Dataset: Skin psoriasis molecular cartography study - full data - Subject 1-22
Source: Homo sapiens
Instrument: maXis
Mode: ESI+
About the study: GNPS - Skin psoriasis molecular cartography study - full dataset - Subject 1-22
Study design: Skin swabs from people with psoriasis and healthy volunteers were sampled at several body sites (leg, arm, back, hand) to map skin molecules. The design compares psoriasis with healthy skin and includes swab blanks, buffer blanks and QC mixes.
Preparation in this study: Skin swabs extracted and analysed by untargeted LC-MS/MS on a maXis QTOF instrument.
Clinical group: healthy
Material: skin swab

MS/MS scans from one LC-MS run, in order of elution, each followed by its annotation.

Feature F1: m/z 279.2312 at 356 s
81.0677 11
83.0866 3 C6H11+
91.0533 4 C7H7+
93.0733 5
95.0844 26 C7H11+
96.0893 3
97.1010 3 C7H13+
107.0846 3 C8H11+
109.1017 6 C8H13+
111.1154 3
121.0927 3
123.1160 15 C9H15+
133.1021 3 C10H13+
137.1339 16
159.1201 7
163.1077 3
165.0951 2
165.1333 7
173.1349 5
177.1217 6
181.1206 6
209.1528 4 C13H21O2+ loss of C5H10
223.1675 7 C14H23O2+ loss of C4H8
224.1687 3
237.2284 3
242.0549 3
261.2191 14 C18H29O+ loss of H2O
279.2336 100 C18H31O2+ precursor
ID: The ion is C18H31O2+.

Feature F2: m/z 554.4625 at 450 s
89.0596 7
117.0933 5
128.1513 3
133.0847 11
177.1099 14
185.1037 2
186.1433 2
195.1174 3 C15H15+
215.0824 2
221.1398 6
283.0226 2
299.3004 3
327.1991 10 C14H31O8+
340.8992 2
343.3218 5
411.3177 2
535.4583 2
535.6428 2
537.4358 68 C29H61O8+ loss of NH3
538.4411 27
539.4437 5
554.4618 100 C29H64NO8+ precursor
ID: The ion is C29H64NO8+. Another ion of the same compound would help confirm this.

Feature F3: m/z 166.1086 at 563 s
97.1013 14
124.0874 100 C6H10N3+ loss of CH2N2
124.1484 6
151.0144 14
ID: Ion C7H12N5+, likely [M+H]+ of C7H11N5; structure open.
Chance of each structure for C7H11N5 [M+H]+: 2-(4,6-dimethylpyrimidin-2-yl)guanidine, Cc1cc(C)nc(N=C(N)N)n1 0.09; 1,2-dimethylimidazo[1,2-c]imidazole-5,7-diamine, Cc1cn2c(N)nc(N)c2n1C 0.03; other 0.88

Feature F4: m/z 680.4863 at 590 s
123.0518 14
217.9223 13
234.0987 13
315.0687 13
327.0780 28
383.1387 44 C22H24O4P+
438.6910 4
439.2081 44
440.1991 10 C25H31NO4P+
441.2171 18 C26H34O4P+
495.2695 84
496.2744 24
532.7835 15
534.0125 7
542.7751 4
551.3220 56
551.3544 26 C34H50NO3P+•
552.3091 11
603.4320 12
607.3859 38 C38H56O4P+ loss of C4H11N
608.3918 25
611.0221 10
640.9958 8
662.7653 7
663.4517 100 C42H64O4P+ loss of NH3
664.4648 61 C42H65O4P+•
665.2708 9
665.4650 6
ID: The ion is C42H67NO4P+. Class: Organic phosphoric acids and derivatives.
